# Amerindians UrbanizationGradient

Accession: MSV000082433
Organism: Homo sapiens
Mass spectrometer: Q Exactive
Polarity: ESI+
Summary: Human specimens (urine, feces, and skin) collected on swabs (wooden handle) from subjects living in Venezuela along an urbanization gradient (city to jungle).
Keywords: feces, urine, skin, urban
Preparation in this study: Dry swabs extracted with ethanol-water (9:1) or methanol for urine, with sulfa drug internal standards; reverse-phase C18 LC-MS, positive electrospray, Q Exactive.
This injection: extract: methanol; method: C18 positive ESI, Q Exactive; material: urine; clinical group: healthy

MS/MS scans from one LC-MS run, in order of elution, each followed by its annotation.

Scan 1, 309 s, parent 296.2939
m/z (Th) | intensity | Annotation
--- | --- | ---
55.0549 | 179 | C4H7+
57.0704 | 322 | C4H9+
60.0449 | 190 | C2H6NO+
67.0546 | 108 | C5H7+
69.0703 | 410 | C5H9+
71.0859 | 210 | C5H11+
81.0701 | 128 | C6H9+
83.0858 | 450 | C6H11+
85.1012 | 154 | C6H13+
86.0968 | 33 | C5H12N+
91.0542 | 126 | C7H7+
93.0699 | 79 | C7H9+
95.0856 | 185 | C7H11+
97.0650 | 36 | C6H9O+ (C13H29N lost)
97.1014 | 355 | C7H13+ (C12H25NO lost)
105.0696 | 80 | C8H9+ (C11H29NO lost)
107.0852 | 94 | C8H11+ (C11H27NO lost)
109.1012 | 153 | C8H13+ (C11H25NO lost)
111.1169 | 207 | C8H15+ (C11H23NO lost)
121.1009 | 105 | C9H13+ (C10H25NO lost)
123.1168 | 47 | C9H15+ (C10H23NO lost)
125.1325 | 67 | C9H17+ (C10H21NO lost)
135.1170 | 103 | C10H15+ (C9H23NO lost)
137.0961 | 76 | C9H13O+ (C10H25N lost)
139.1479 | 38 | C10H19+ (C9H19NO lost)
147.1174 | 31 | C11H15+ (C8H23NO lost)
149.1323 | 41 | C11H17+ (C8H21NO lost)
219.2109 | 40 | C16H27+ (C3H11NO lost)
232.9284 | 76 | 
243.2117 | 36 | 
254.2844 | 396 | C17H36N+ (C2H2O lost)
256.2628 | 34 | C16H34NO+ (C3H4 lost)
261.2210 | 43 | 
277.2153 | 32 | 
279.2313 | 107 | 
296.2944 | 1000 | C19H38NO+ precursor
Call: The ion is C19H38NO+.

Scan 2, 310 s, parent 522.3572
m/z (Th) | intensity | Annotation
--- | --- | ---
86.0965 | 119 | C5H12N+
104.1071 | 220 | C5H14NO+
124.9999 | 51 | C2H6O4P+
184.0735 | 1000 | C5H15NO4P+
Call: lysophosphatidylcholine; LPC 18:1; C26H52NO7P; [M+H]+.

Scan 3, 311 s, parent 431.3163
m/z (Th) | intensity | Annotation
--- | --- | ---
69.0338 | 44 | C4H5O+
69.0706 | 40 | C5H9+
81.0699 | 54 | C6H9+
93.0701 | 51 | C7H9+
95.0857 | 158 | C7H11+
97.0649 | 344 | C6H9O+
97.1010 | 44 | C7H13+
107.0856 | 197 | C8H11+
109.1014 | 64 | C8H13+
119.0856 | 1000 | C9H11+
133.0647 | 57 | C9H9O+
133.1012 | 48 | C10H13+
135.0804 | 359 | C9H11O+
159.1174 | 47 | C12H15+
177.1276 | 192 | C12H17O+
201.1633 | 43 | C15H21+
269.1906 | 52 | C19H25O+ (C8H18O3 lost)
297.2181 | 45 | 
367.3003 | 70 | C26H39O+ (CH2O2 + H2O lost)
377.2824 | 48 | C27H37O+ (3 H2O lost)
395.2956 | 290 | C27H39O2+ (2 H2O lost)
413.3068 | 68 | C27H41O3+ (H2O lost)
431.3223 | 224 | 
Call: The ion is C27H43O4+.

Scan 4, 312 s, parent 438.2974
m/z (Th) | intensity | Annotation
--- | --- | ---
84.0810 | 97 | C5H10N+
155.0107 | 97 | C3H8O5P+
266.2842 | 1000 | C18H36N+ (C3H9O6P lost)
284.2945 | 478 | C18H38NO+ (C3H7O5P lost)
364.2610 | 60 | C18H39NO4P+ (C3H6O2 lost)
420.2870 | 280 | C21H43NO5P+ (H2O lost)
438.2968 | 359 | C21H45NO6P+ precursor
Call: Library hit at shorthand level: LPE O-16:1 | C21H44NO6P | [M+H]+. The chain is known only by its carbons and double bonds.

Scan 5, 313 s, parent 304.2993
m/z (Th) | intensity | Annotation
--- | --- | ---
57.0704 | 30 | C4H9+
58.0657 | 131 | C3H8N+
71.0859 | 32 | C5H11+
85.0286 | 30 | 
90.9767 | 45 | 
91.0543 | 431 | C7H7+
113.0600 | 91 | 
212.2374 | 271 | C14H30N+ (C7H8 lost)
304.2996 | 1000 | C21H38N+ precursor
Call: [M]+ of C21H38N: Benzododecinium, CCCCCCCCCCCC[N+](C)(C)Cc1ccccc1, or an isomer much like it.
Structure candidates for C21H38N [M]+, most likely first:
0.92 Benzododecinium, CCCCCCCCCCCC[N+](C)(C)Cc1ccccc1
0.08 something else

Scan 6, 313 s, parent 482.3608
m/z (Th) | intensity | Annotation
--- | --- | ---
86.0967 | 104 | C5H12N+
104.1071 | 1000 | C5H14NO+
124.9998 | 65 | C2H6O4P+
184.0736 | 157 | C5H15NO4P+
299.0612 | 62 | 
482.3594 | 142 | C24H53NO6P+ precursor
Call: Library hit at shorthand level: LPC O-16:0 | C24H52NO6P | [M+H]+.

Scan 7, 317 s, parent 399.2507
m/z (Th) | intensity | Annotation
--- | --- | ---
55.0548 | 265 | C4H7+
57.0704 | 678 | C4H9+ from *CCCC
59.0497 | 78 | C3H7O+
83.0858 | 325 | C6H11+
98.9842 | 130 | H4O4P+
99.0442 | 41 | C5H7O2+
101.0962 | 513 | C6H13O+ from *CCOCCCC
125.0001 | 58 | C2H6O4P+
143.0105 | 162 | C2H8O5P+
199.0730 | 1000 | C6H16O5P+
299.1615 | 419 | C12H28O6P+ from *OP(=O)(OCCOCCCC)OCCOCCCC
380.3175 | 49 | 
399.2491 | 82 | C18H40O7P+ precursor
Call: [M+H]+ of C18H39O7P: Tri(butoxyethyl)phosphate, CCCCOCCOP(=O)(OCCOCCCC)OCCOCCCC.
Structure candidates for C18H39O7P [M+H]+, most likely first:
0.97 Tri(butoxyethyl)phosphate, CCCCOCCOP(=O)(OCCOCCCC)OCCOCCCC
0.03 something else

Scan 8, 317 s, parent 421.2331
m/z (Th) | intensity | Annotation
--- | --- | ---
57.0702 | 16 | C4H9+
81.0703 | 20 | C6H9+
92.0922 | 15 | 
120.0045 | 15 | 
146.9820 | 284 | C2H5NaO4P+
156.2022 | 18 | 
184.0745 | 24 | 
203.0437 | 70 | C6H13NaO4P+
221.0552 | 72 | C6H15NaO5P+
321.1434 | 227 | C12H27NaO6P+ (C6H12O lost)
360.7618 | 16 | 
387.7282 | 17 | 
421.2328 | 1000 | C18H39NaO7P+ precursor
Call: Likely formula C18H39O7P ([M+Na]+, ion C18H39NaO7P+).
Structure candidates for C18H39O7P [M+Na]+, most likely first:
0.17 Tri(butoxyethyl)phosphate, CCCCOCCOP(=O)(OCCOCCCC)OCCOCCCC
0.83 something else
